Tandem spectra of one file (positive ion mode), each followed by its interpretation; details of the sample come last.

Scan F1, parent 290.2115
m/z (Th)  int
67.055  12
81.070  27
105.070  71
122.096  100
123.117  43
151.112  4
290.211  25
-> C18H28NO2+; most likely C18H27NO2 as [M+H]+. No structure assigned. RT = 5.1 min.
Peaks:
67.055 C5H7+
81.070 C6H9+
105.070 C8H9+
122.096 C8H12N+
123.117 C9H15+
151.112 C10H15O+
290.211 C18H28NO2+ (precursor)

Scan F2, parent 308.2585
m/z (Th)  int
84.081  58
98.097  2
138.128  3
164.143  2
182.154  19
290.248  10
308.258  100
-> C19H34NO2+; most likely C19H33NO2 as [M+H]+. No structure assigned. RT = 5.1 min.
Peaks:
84.081 C5H10N+
98.097 C6H12N+
138.128 C9H16N+
164.143 C11H18N+
182.154 C11H20NO+
290.248 C19H32NO+ (H2O lost)
308.258 C19H34NO2+ (precursor)

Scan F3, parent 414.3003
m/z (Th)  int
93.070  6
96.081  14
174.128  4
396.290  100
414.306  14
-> C26H40NO3+; most likely C26H39NO3 as [M+H]+. No structure assigned. RT = 5.2 min.
Peaks:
93.070 C7H9+
96.081 C6H10N+
174.128 C12H16N+
396.290 C26H38NO2+ (H2O lost)

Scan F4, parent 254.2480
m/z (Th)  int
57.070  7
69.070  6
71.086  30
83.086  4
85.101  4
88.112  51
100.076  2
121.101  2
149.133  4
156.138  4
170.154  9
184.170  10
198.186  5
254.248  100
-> The ion is C16H32NO+. RT = 5.2 min.
Peaks:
57.070 C4H9+
69.070 C5H9+
71.086 C5H11+
83.086 C6H11+
85.101 C6H13+
88.112 C5H14N+
100.076 C5H10NO+
121.101 C9H13+
156.138 C9H18NO+ (C7H14 lost)
170.154 C10H20NO+ (C6H12 lost)
184.170 C11H22NO+ (C5H10 lost)
198.186 C12H24NO+ (C4H8 lost)
254.248 C16H32NO+ (precursor)

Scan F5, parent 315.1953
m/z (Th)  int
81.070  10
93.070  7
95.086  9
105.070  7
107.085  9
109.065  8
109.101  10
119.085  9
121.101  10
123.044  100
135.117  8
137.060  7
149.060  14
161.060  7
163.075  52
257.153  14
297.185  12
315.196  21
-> The ion is C20H27O3+. RT = 5.4 min.
Peaks:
81.070 C6H9+
93.070 C7H9+
95.086 C7H11+
105.070 C8H9+
107.085 C8H11+
109.065 C7H9O+
109.101 C8H13+
119.085 C9H11+
121.101 C9H13+
123.044 C7H7O2+
135.117 C10H15+
137.060 C8H9O2+
149.060 C9H9O2+
161.060 C10H9O2+
163.075 C10H11O2+
257.153 C17H21O2+ (C3H6O lost)
297.185 C20H25O2+ (H2O lost)
315.196 C20H27O3+ (precursor)

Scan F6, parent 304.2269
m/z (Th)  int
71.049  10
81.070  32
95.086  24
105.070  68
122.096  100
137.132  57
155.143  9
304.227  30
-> The ion is C19H30NO2+. Likely class: Fatty Acyls. RT = 5.4 min.
Peaks:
71.049 C4H7O+
81.070 C6H9+
95.086 C7H11+
105.070 C8H9+
122.096 C8H12N+
137.132 C10H17+
155.143 C10H19O+
304.227 C19H30NO2+ (precursor)

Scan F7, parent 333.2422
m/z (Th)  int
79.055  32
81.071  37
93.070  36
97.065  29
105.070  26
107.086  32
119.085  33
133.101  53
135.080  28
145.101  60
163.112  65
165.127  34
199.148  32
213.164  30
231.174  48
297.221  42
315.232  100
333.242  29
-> The ion is C21H33O3+. RT = 5.5 min.
Peaks:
79.055 C6H7+
81.071 C6H9+
93.070 C7H9+
97.065 C6H9O+
105.070 C8H9+
107.086 C8H11+
119.085 C9H11+
133.101 C10H13+
135.080 C9H11O+
145.101 C11H13+
163.112 C11H15O+
165.127 C11H17O+
199.148 C15H19+
213.164 C16H21+
231.174 C16H23O+
297.221 C21H29O+ (2 H2O lost)
315.232 C21H31O2+ (H2O lost)
333.242 C21H33O3+ (precursor)

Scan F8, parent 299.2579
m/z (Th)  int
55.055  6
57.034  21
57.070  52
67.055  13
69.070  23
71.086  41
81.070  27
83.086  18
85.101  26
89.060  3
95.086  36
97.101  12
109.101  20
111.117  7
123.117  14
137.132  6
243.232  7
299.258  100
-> The ion is C18H35O3+. RT = 5.5 min.
Peaks:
55.055 C4H7+
57.034 C3H5O+
57.070 C4H9+
67.055 C5H7+
69.070 C5H9+
71.086 C5H11+
81.070 C6H9+
83.086 C6H11+
85.101 C6H13+
95.086 C7H11+
97.101 C7H13+
109.101 C8H13+
111.117 C8H15+
123.117 C9H15+
137.132 C10H17+
243.232 C15H31O2+ (C3H4O lost)
299.258 C18H35O3+ (precursor)

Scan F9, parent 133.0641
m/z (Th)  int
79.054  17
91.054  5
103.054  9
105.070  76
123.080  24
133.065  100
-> The ion is C9H9O+. RT = 5.6 min.
Peaks:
79.054 C6H7+ (C3H2O lost)
91.054 C7H7+ (C2H2O lost)
103.054 C8H7+ (CH2O lost)
105.070 C8H9+ (CO lost)
133.065 C9H9O+ (precursor)

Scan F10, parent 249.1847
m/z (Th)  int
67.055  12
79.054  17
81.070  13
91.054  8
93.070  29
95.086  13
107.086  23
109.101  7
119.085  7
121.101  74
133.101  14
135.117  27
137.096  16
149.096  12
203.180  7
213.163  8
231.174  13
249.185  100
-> The ion is C16H25O2+. RT = 5.6 min.
Peaks:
67.055 C5H7+
79.054 C6H7+
81.070 C6H9+
91.054 C7H7+
93.070 C7H9+
95.086 C7H11+
107.086 C8H11+
109.101 C8H13+
119.085 C9H11+
121.101 C9H13+
133.101 C10H13+
135.117 C10H15+
137.096 C9H13O+
149.096 C10H13O+
203.180 C15H23+ (CH2O2 lost)
213.163 C16H21+ (2 H2O lost)
231.174 C16H23O+ (H2O lost)
249.185 C16H25O2+ (precursor)

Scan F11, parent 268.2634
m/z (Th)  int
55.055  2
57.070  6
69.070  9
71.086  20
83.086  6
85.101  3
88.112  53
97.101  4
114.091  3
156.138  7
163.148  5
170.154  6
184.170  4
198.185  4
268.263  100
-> The ion is C17H34NO+. RT = 5.6 min.
Peaks:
55.055 C4H7+
57.070 C4H9+
69.070 C5H9+
71.086 C5H11+
83.086 C6H11+
85.101 C6H13+
88.112 C5H14N+
97.101 C7H13+
114.091 C6H12NO+
156.138 C9H18NO+
170.154 C10H20NO+ (C7H14 lost)
184.170 C11H22NO+ (C6H12 lost)
198.185 C12H24NO+ (C5H10 lost)
268.263 C17H34NO+ (precursor)

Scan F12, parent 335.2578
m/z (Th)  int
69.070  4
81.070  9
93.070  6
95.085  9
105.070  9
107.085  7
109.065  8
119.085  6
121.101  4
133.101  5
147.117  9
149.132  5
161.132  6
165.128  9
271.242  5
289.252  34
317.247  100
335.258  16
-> The ion is C21H35O3+. RT = 5.7 min.
Peaks:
69.070 C5H9+
81.070 C6H9+
93.070 C7H9+
95.085 C7H11+
105.070 C8H9+
107.085 C8H11+
109.065 C7H9O+
119.085 C9H11+
121.101 C9H13+
133.101 C10H13+
147.117 C11H15+
149.132 C11H17+
161.132 C12H17+
165.128 C11H17O+
271.242 C20H31+ (CH2O2 + H2O lost)
289.252 C20H33O+ (CH2O2 lost)
317.247 C21H33O2+ (H2O lost)
335.258 C21H35O3+ (precursor)

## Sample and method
Source given for the study: environmental samples
Instrument: Q Exactive
Run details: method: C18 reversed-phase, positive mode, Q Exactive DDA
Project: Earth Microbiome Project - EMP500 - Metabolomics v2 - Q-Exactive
